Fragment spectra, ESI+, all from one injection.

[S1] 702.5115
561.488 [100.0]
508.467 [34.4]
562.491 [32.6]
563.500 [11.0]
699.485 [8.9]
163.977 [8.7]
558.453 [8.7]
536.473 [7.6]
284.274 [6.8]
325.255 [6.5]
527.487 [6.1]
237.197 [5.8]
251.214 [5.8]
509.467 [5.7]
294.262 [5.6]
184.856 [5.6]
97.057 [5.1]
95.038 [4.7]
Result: Level 3: PE 33:2 | C38H72NO8P | [M+H]+. Retention 385 s.
Assigned peaks: 561.488 C36H65O4+; 558.453 C35H60NO4+; 527.487 C36H63O2+; 325.255 C23H33O+

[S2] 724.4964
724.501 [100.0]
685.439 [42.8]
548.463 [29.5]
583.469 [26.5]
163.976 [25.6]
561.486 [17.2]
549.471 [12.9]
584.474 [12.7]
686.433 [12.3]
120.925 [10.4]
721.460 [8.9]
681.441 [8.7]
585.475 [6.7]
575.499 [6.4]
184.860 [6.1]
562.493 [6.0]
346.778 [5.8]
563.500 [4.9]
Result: Fragments are those of a phosphatidylethanolamine. Mass fits PE 35:5, C40H70NO8P, as [M+H]+. Retention 381 s.
Assigned peaks: 561.486 C36H65O4+

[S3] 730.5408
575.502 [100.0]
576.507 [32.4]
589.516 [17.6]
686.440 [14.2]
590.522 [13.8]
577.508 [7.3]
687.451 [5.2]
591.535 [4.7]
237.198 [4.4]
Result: Ion formula C40H77NO8P+; adduct and structure open. Class: Glycerophospholipids. (p = 0.97). Retention 380 s.
Assigned peaks: 591.535 C38H71O4+; 589.516 C38H69O4+; 575.502 C37H67O4+

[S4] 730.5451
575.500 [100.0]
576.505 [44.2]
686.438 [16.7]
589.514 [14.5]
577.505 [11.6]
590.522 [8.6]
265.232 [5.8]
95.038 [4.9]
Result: Ion formula C40H77NO8P+; adduct and structure open. Class: Glycerophospholipids. (p = 0.97). Retention 381 s.

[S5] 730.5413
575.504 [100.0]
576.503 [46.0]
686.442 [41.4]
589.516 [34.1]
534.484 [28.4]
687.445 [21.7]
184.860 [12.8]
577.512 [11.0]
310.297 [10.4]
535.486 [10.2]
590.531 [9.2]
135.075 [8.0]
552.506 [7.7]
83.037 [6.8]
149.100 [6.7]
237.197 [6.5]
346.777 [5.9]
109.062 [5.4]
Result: PE 35:2, C40H76NO8P, [M+H]+; phosphatidylethanolamine by its class-specific fragments. Retention 391 s.
Assigned peaks: 589.516 C38H69O4+; 575.504 C37H67O4+

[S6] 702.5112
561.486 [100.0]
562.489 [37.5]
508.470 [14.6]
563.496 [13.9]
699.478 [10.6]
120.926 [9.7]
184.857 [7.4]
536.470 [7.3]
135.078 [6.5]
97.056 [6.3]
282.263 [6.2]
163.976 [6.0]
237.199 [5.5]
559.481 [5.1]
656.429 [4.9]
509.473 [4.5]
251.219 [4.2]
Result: Level 3: PE 33:2 | C38H72NO8P | [M+H]+. Retention 387 s.
Assigned peaks: 561.486 C36H65O4+; 536.470 C33H62NO4+; 508.470 C32H62NO3+; 163.976 C3H3NO5P+

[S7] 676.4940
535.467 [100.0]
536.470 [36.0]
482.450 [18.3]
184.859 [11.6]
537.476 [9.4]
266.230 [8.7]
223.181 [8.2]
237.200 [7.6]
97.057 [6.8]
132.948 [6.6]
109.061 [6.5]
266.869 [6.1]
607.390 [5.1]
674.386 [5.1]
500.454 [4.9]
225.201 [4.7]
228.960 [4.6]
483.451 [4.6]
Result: PE 31:1, C36H70NO8P, [M+H]+; phosphatidylethanolamine by its class-specific fragments. Retention 384 s.

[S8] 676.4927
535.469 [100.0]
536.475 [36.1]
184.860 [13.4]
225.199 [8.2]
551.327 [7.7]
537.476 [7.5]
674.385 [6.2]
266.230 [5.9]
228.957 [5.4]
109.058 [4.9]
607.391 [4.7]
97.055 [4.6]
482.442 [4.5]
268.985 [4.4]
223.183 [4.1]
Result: Level 3: PE 31:1 | C36H70NO8P | [M+H]+. Retention 382 s.
Assigned peaks: 535.469 C34H63O4+

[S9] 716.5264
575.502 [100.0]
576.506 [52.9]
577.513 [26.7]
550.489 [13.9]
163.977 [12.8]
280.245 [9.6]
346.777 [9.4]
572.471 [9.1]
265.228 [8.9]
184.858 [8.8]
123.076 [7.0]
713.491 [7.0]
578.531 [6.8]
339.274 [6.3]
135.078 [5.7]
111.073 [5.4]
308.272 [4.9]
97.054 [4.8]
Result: Lipid: PE 34:2 (C39H74NO8P, [M+H]+). Retention 560 s.
Assigned peaks: 576.506 C33H71NO4P+; 575.502 C37H67O4+

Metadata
Sample origin: Xenorhabdus hominickii
Instrument: impact HD
Study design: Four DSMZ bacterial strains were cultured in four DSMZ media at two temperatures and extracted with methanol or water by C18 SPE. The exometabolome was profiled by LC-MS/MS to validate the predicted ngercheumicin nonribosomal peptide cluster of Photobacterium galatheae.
Extract: methanol
Medium: DSMZ medium 535
Strain: DSM 17903
Setting: growth temperature 28 C
Dataset: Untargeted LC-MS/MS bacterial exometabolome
